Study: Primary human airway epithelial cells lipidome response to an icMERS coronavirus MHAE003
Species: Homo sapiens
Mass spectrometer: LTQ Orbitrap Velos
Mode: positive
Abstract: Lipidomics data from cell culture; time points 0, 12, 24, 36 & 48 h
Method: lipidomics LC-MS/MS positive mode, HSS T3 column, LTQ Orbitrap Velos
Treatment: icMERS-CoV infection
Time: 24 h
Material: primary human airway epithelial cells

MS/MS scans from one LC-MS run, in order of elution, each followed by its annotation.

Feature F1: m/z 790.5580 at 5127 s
125.000 ; intensité 5 [C2H6O4P+]
184.073 ; intensité 100 [C5H15NO4P+]
185.076 ; intensité 14
186.077 ; intensité 5
534.596 ; intensité 15 [C37H76N+]
772.858 ; intensité 5
Ion C42H81NO10P+, likely [M+H]+ of C42H80NO10P; structure open. Class: Glycerophospholipids.

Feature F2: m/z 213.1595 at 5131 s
96.081 ; intensité 7 [C6H10N+ (loss of C5H11NO2)]
98.096 ; intensité 43 [C6H12N+ (loss of C5H9NO2)]
112.112 ; intensité 33 [C7H14N+ (loss of C4H7NO2)]
113.107 ; intensité 7 [C6H13N2+ (loss of C5H8O2)]
138.128 ; intensité 19 [C9H16N+ (loss of C2H5NO2)]
153.139 ; intensité 100 [C9H17N2+ (loss of C2H4O2)]
213.159 ; intensité 59 [precursor]
Ion C11H21N2O2+, likely [M+H]+ of C11H20N2O2; structure open.

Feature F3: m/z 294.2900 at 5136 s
98.096 ; intensité 3
140.143 ; intensité 78 [C9H18N+ (loss of C9H18N2)]
155.154 ; intensité 3
167.130 ; intensité 3
180.174 ; intensité 20 [C12H22N+ (loss of C6H14N2)]
182.190 ; intensité 33 [C12H24N+ (loss of C6H12N2)]
195.185 ; intensité 50 [C12H23N2+ (loss of C6H13N)]
197.201 ; intensité 4 [C12H25N2+ (loss of C6H11N)]
237.232 ; intensité 22 [C15H29N2+ (loss of C3H7N)]
294.291 ; intensité 100 [precursor]
Ion C18H36N3+, likely [M+H]+ of C18H35N3; structure open.

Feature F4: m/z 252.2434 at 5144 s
98.097 ; intensité 4 [C6H12N+ (loss of C9H18N2)]
138.128 ; intensité 8 [C9H16N+ (loss of C6H14N2)]
140.143 ; intensité 100 [C9H18N+ (loss of C6H12N2)]
153.139 ; intensité 49 [C9H17N2+ (loss of C6H13N)]
155.154 ; intensité 5 [C9H19N2+ (loss of C6H11N)]
180.175 ; intensité 15 [C12H22N+ (loss of C3H8N2)]
195.185 ; intensité 15 [C12H23N2+ (loss of C3H7N)]
252.244 ; intensité 21 [precursor]
Ion C15H30N3+, likely [M+H]+ of C15H29N3; structure open.

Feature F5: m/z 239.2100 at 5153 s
98.096 ; intensité 4 [C6H12N+ (loss of C8H15NO)]
116.968 ; intensité 4
124.112 ; intensité 7 [C8H14N+ (loss of C6H13NO)]
125.096 ; intensité 4 [C8H13O+ (loss of C6H14N2)]
126.128 ; intensité 4 [C8H16N+ (loss of C6H11NO)]
138.128 ; intensité 6 [C9H16N+ (loss of C5H11NO)]
139.112 ; intensité 5 [C9H15O+ (loss of C5H12N2)]
164.143 ; intensité 7 [C11H18N+ (loss of C3H9NO)]
182.154 ; intensité 36 [C11H20NO+ (loss of C3H7N)]
196.169 ; intensité 11 [C12H22NO+ (loss of C2H5N)]
197.040 ; intensité 6
221.201 ; intensité 9 [C14H25N2+ (loss of H2O)]
222.185 ; intensité 12 [C14H24NO+ (loss of NH3)]
239.211 ; intensité 100 [precursor]
Composition C14H27N2O+; not identified further.

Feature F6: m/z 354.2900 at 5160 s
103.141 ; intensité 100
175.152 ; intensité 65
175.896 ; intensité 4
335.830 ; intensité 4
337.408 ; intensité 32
Unknown.

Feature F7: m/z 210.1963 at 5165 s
96.081 ; intensité 4
98.096 ; intensité 18 [C6H12N+ (loss of C6H12N2)]
113.107 ; intensité 15 [C6H13N2+ (loss of C6H11N)]
138.128 ; intensité 50 [C9H16N+ (loss of C3H8N2)]
150.091 ; intensité 5
150.128 ; intensité 6 [C10H16N+ (loss of C2H8N2)]
153.139 ; intensité 100 [C9H17N2+ (loss of C3H7N)]
168.138 ; intensité 3
193.170 ; intensité 8 [C12H21N2+ (loss of NH3)]
210.196 ; intensité 21 [precursor]
Ion C12H24N3+, likely [M+H]+ of C12H23N3; structure open.

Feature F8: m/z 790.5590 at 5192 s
184.073 ; intensité 100 [C5H15NO4P+]
185.077 ; intensité 14
186.078 ; intensité 5
534.595 ; intensité 3
605.550 ; intensité 11 [C39H73O4+ (loss of C3H8NO6P)]
Ion C42H81NO10P+, likely [M+H]+ of C42H80NO10P; structure open. Class: Glycerophospholipids.

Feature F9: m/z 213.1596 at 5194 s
96.081 ; intensité 7 [C6H10N+ (loss of C5H11NO2)]
98.096 ; intensité 43 [C6H12N+ (loss of C5H9NO2)]
112.112 ; intensité 34 [C7H14N+ (loss of C4H7NO2)]
113.107 ; intensité 8 [C6H13N2+ (loss of C5H8O2)]
138.128 ; intensité 19 [C9H16N+ (loss of C2H5NO2)]
153.138 ; intensité 100 [C9H17N2+ (loss of C2H4O2)]
213.159 ; intensité 58 [precursor]
Ion C11H21N2O2+, likely [M+H]+ of C11H20N2O2; structure open.

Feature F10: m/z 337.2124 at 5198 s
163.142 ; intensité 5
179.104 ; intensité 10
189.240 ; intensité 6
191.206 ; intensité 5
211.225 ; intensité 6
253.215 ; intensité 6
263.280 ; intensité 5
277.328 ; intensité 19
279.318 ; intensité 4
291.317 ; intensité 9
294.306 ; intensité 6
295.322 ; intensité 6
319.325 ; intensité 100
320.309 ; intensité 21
No annotation.

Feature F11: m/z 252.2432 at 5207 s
98.097 ; intensité 3
138.128 ; intensité 7 [C9H16N+ (loss of C6H14N2)]
140.143 ; intensité 100 [C9H18N+ (loss of C6H12N2)]
153.139 ; intensité 50 [C9H17N2+ (loss of C6H13N)]
155.154 ; intensité 5 [C9H19N2+ (loss of C6H11N)]
180.174 ; intensité 15 [C12H22N+ (loss of C3H8N2)]
195.185 ; intensité 14 [C12H23N2+ (loss of C3H7N)]
252.244 ; intensité 21 [precursor]
Ion C15H30N3+, likely [M+H]+ of C15H29N3; structure open.

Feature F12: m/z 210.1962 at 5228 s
96.081 ; intensité 3
98.096 ; intensité 19 [C6H12N+ (loss of C6H12N2)]
113.107 ; intensité 10 [C6H13N2+ (loss of C6H11N)]
138.128 ; intensité 45 [C9H16N+ (loss of C3H8N2)]
150.091 ; intensité 4
150.128 ; intensité 5 [C10H16N+ (loss of C2H8N2)]
153.138 ; intensité 100 [C9H17N2+ (loss of C3H7N)]
168.138 ; intensité 3
193.170 ; intensité 8 [C12H21N2+ (loss of NH3)]
210.196 ; intensité 19 [precursor]
Ion C12H24N3+, likely [M+H]+ of C12H23N3; structure open.

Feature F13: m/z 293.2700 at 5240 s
98.096 ; intensité 30 [C6H12N+ (loss of C11H21N3)]
124.112 ; intensité 62 [C8H14N+ (loss of C9H19N3)]
138.128 ; intensité 88 [C9H16N+ (loss of C8H17N3)]
139.123 ; intensité 14 [C8H15N2+ (loss of C9H18N2)]
140.143 ; intensité 18 [C9H18N+ (loss of C8H15N3)]
153.138 ; intensité 60 [C9H17N2+ (loss of C8H16N2)]
164.143 ; intensité 100 [C11H18N+ (loss of C6H15N3)]
178.159 ; intensité 45 [C12H20N+ (loss of C5H13N3)]
179.153 ; intensité 14 [C11H19N2+ (loss of C6H14N2)]
181.169 ; intensité 15 [C11H21N2+ (loss of C6H12N2)]
221.201 ; intensité 50 [C14H25N2+ (loss of C3H8N2)]
236.212 ; intensité 99 [C14H26N3+ (loss of C3H7N)]
250.227 ; intensité 35 [C15H28N3+ (loss of C2H5N)]
276.243 ; intensité 23 [C17H30N3+ (loss of NH3)]
Ion C17H33N4+, likely [M+H]+ of C17H32N4; structure open.

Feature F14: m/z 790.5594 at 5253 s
124.999 ; intensité 5 [C2H6O4P+]
184.073 ; intensité 100 [C5H15NO4P+]
185.077 ; intensité 16
186.077 ; intensité 7
534.595 ; intensité 12 [C37H76N+]
772.866 ; intensité 4
Ion C42H81NO10P+, likely [M+H]+ of C42H80NO10P; structure open. Class: Glycerophospholipids.

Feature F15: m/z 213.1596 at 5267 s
96.081 ; intensité 8 [C6H10N+ (loss of C5H11NO2)]
98.097 ; intensité 46 [C6H12N+ (loss of C5H9NO2)]
112.112 ; intensité 36 [C7H14N+ (loss of C4H7NO2)]
113.107 ; intensité 7 [C6H13N2+ (loss of C5H8O2)]
138.128 ; intensité 20 [C9H16N+ (loss of C2H5NO2)]
153.139 ; intensité 100 [C9H17N2+ (loss of C2H4O2)]
213.159 ; intensité 61 [precursor]
Ion C11H21N2O2+, likely [M+H]+ of C11H20N2O2; structure open.

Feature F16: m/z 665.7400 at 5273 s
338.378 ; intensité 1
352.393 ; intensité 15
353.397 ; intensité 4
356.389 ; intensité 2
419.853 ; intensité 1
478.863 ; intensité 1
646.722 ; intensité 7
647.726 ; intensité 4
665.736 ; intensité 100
Not annotated.

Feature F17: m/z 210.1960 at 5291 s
96.081 ; intensité 4 [C6H10N+ (loss of C6H14N2)]
98.096 ; intensité 17 [C6H12N+ (loss of C6H12N2)]
113.107 ; intensité 14 [C6H13N2+ (loss of C6H11N)]
138.128 ; intensité 44 [C9H16N+ (loss of C3H8N2)]
150.091 ; intensité 3
150.127 ; intensité 3
153.138 ; intensité 100 [C9H17N2+ (loss of C3H7N)]
168.138 ; intensité 3
193.169 ; intensité 9 [C12H21N2+ (loss of NH3)]
210.195 ; intensité 19 [precursor]
Ion C12H24N3+, likely [M+H]+ of C12H23N3; structure open.

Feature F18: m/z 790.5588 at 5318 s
184.073 ; intensité 100 [C5H15NO4P+]
185.077 ; intensité 14
186.077 ; intensité 6
605.548 ; intensité 10 [C39H73O4+ (loss of C3H8NO6P)]
Ion C42H81NO10P+, likely [M+H]+ of C42H80NO10P; structure open. Class: Glycerophospholipids.

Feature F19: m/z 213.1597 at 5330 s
96.081 ; intensité 7 [C6H10N+ (loss of C5H11NO2)]
98.097 ; intensité 44 [C6H12N+ (loss of C5H9NO2)]
112.112 ; intensité 34 [C7H14N+ (loss of C4H7NO2)]
113.107 ; intensité 8 [C6H13N2+ (loss of C5H8O2)]
138.128 ; intensité 18 [C9H16N+ (loss of C2H5NO2)]
153.139 ; intensité 100 [C9H17N2+ (loss of C2H4O2)]
213.159 ; intensité 60 [precursor]
Ion C11H21N2O2+, likely [M+H]+ of C11H20N2O2; structure open.

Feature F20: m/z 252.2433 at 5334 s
98.097 ; intensité 4
138.128 ; intensité 7 [C9H16N+ (loss of C6H14N2)]
140.143 ; intensité 100 [C9H18N+ (loss of C6H12N2)]
153.139 ; intensité 49 [C9H17N2+ (loss of C6H13N)]
155.154 ; intensité 5 [C9H19N2+ (loss of C6H11N)]
180.175 ; intensité 16 [C12H22N+ (loss of C3H8N2)]
195.185 ; intensité 16 [C12H23N2+ (loss of C3H7N)]
252.244 ; intensité 21 [precursor]
Ion C15H30N3+, likely [M+H]+ of C15H29N3; structure open.

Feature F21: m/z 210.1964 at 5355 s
96.081 ; intensité 4 [C6H10N+ (loss of C6H14N2)]
98.097 ; intensité 16 [C6H12N+ (loss of C6H12N2)]
113.107 ; intensité 12 [C6H13N2+ (loss of C6H11N)]
138.128 ; intensité 45 [C9H16N+ (loss of C3H8N2)]
150.091 ; intensité 5
150.128 ; intensité 6 [C10H16N+ (loss of C2H8N2)]
153.138 ; intensité 100 [C9H17N2+ (loss of C3H7N)]
168.138 ; intensité 4
193.170 ; intensité 8 [C12H21N2+ (loss of NH3)]
210.196 ; intensité 21 [precursor]
Ion C12H24N3+, likely [M+H]+ of C12H23N3; structure open.

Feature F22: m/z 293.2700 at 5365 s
98.097 ; intensité 48 [C6H12N+ (loss of C11H21N3)]
124.112 ; intensité 61 [C8H14N+ (loss of C9H19N3)]
138.128 ; intensité 90 [C9H16N+ (loss of C8H17N3)]
139.123 ; intensité 17 [C8H15N2+ (loss of C9H18N2)]
140.143 ; intensité 16 [C9H18N+ (loss of C8H15N3)]
153.139 ; intensité 70 [C9H17N2+ (loss of C8H16N2)]
164.143 ; intensité 100 [C11H18N+ (loss of C6H15N3)]
178.159 ; intensité 41 [C12H20N+ (loss of C5H13N3)]
179.154 ; intensité 22 [C11H19N2+ (loss of C6H14N2)]
193.169 ; intensité 20 [C12H21N2+ (loss of C5H12N2)]
221.201 ; intensité 20 [C14H25N2+ (loss of C3H8N2)]
233.201 ; intensité 18 [C15H25N2+ (loss of C2H8N2)]
236.212 ; intensité 53 [C14H26N3+ (loss of C3H7N)]
250.228 ; intensité 18 [C15H28N3+ (loss of C2H5N)]
Ion C17H33N4+, likely [M+H]+ of C17H32N4; structure open.

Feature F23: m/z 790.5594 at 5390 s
184.073 ; intensité 100 [C5H15NO4P+]
185.076 ; intensité 17
186.077 ; intensité 5
605.548 ; intensité 14 [C39H73O4+ (loss of C3H8NO6P)]
Ion C42H81NO10P+, likely [M+H]+ of C42H80NO10P; structure open. Class: Glycerophospholipids.

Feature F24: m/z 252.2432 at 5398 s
98.096 ; intensité 4
138.128 ; intensité 6 [C9H16N+ (loss of C6H14N2)]
140.143 ; intensité 100 [C9H18N+ (loss of C6H12N2)]
153.138 ; intensité 48 [C9H17N2+ (loss of C6H13N)]
155.154 ; intensité 4 [C9H19N2+ (loss of C6H11N)]
180.174 ; intensité 14 [C12H22N+ (loss of C3H8N2)]
195.185 ; intensité 15 [C12H23N2+ (loss of C3H7N)]
252.243 ; intensité 22 [precursor]
Ion C15H30N3+, likely [M+H]+ of C15H29N3; structure open.
